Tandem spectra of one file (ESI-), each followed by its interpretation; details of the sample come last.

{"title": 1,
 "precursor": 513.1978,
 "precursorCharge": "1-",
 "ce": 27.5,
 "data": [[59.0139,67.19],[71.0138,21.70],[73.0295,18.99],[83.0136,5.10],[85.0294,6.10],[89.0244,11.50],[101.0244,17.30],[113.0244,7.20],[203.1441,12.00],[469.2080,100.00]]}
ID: Likely formula C24H34O12 ([M-H]-, ion C24H33O12-). Likely class: Prenol lipids. (p = 0.99).
Fragment ions: 469.2080 C23H33O10- (CO2 lost) | 203.1441 C14H19O- | 113.0244 C5H5O3- | 101.0244 C4H5O3- | 89.0244 C3H5O3- | 85.0294 C4H5O2- | 83.0136 C4H3O2- | 73.0295 C3H5O2- | 71.0138 C3H3O2- | 59.0139 C2H3O2-

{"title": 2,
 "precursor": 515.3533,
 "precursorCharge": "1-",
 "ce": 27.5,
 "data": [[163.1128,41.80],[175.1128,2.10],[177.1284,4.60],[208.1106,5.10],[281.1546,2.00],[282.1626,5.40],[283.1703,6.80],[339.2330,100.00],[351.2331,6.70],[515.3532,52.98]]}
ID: Likely formula C35H48O3 ([M-H]-, ion C35H47O3-). (p = 1.00).
Fragment ions: 515.3532 C35H47O3- (precursor) | 351.2331 C24H31O2- | 339.2330 C23H31O2- | 283.1703 C19H23O2- | 177.1284 C12H17O- | 163.1128 C11H15O-

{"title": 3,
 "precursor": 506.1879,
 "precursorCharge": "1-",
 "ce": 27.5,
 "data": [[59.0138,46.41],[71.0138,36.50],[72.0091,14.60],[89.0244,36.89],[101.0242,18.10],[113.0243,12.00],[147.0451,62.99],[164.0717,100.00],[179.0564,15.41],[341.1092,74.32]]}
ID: Formula only (level 4): ion C21H32NO13-; adduct uncertain.
Fragment ions: 341.1092 C12H21O11- | 179.0564 C6H11O6- | 164.0717 C9H10NO2- | 147.0451 C9H7O2- | 113.0243 C5H5O3- | 101.0242 C4H5O3- | 89.0244 C3H5O3- | 72.0091 C2H2NO2- | 71.0138 C3H3O2- | 59.0138 C2H3O2-

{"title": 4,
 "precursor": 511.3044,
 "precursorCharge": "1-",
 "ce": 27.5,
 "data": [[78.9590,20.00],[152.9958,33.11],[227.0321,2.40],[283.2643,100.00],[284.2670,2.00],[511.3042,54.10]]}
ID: Level 3: LPG 18:0 | C24H49O9P | [M-H]-. Branching and the place of the chain on the backbone are not determined.
Fragment ions: 511.3042 C24H48O9P- (precursor) | 283.2643 C18H35O2- | 152.9958 C3H6O5P- | 78.9590 O3P-

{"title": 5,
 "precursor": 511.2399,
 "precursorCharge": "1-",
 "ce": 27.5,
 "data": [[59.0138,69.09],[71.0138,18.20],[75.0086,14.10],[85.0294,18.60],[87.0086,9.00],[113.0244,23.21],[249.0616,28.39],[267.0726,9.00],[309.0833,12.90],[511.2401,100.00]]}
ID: The ion is C22H39O13-. (p = 0.98).
Fragment ions: 511.2401 C22H39O13- (precursor) | 309.0833 C11H17O10- | 267.0726 C9H15O9- | 249.0616 C9H13O8- | 113.0244 C5H5O3- | 87.0086 C3H3O3- | 85.0294 C4H5O2- | 75.0086 C2H3O3- | 71.0138 C3H3O2- | 59.0138 C2H3O2-

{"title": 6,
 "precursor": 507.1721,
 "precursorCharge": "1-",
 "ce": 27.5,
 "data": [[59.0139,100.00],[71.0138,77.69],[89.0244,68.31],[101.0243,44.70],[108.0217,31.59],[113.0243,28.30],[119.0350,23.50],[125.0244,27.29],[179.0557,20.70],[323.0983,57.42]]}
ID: The ion is C21H31O14-. Likely class: Organooxygen compounds. (p = 1.00).
Fragment ions: 323.0983 C12H19O10- | 179.0557 C6H11O6- | 125.0244 C6H5O3- | 119.0350 C4H7O4- | 113.0243 C5H5O3- | 108.0217 C6H4O2-• | 101.0243 C4H5O3- | 89.0244 C3H5O3- | 71.0138 C3H3O2- | 59.0139 C2H3O2-

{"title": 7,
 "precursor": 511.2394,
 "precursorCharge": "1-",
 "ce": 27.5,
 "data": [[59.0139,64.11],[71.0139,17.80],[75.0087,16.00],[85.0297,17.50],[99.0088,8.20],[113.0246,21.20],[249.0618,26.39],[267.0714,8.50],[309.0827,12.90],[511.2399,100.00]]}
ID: The ion is C22H39O13-. (p = 0.98).
Fragment ions: 511.2399 C22H39O13- (precursor) | 309.0827 C11H17O10- | 267.0714 C9H15O9- | 249.0618 C9H13O8- | 113.0246 C5H5O3- | 99.0088 C4H3O3- | 85.0297 C4H5O2- | 75.0087 C2H3O3- | 71.0139 C3H3O2- | 59.0139 C2H3O2-

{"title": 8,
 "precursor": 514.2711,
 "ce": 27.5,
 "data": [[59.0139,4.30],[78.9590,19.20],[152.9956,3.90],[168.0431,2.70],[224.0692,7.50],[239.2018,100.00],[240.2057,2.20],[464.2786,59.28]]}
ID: Unknown.

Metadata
Species named by the depositors: Triticum aestivum
Mass spectrometer: Q Exactive
Study: Reference metabolome of Triticum aestivum, several tissues, redundant spectra removed
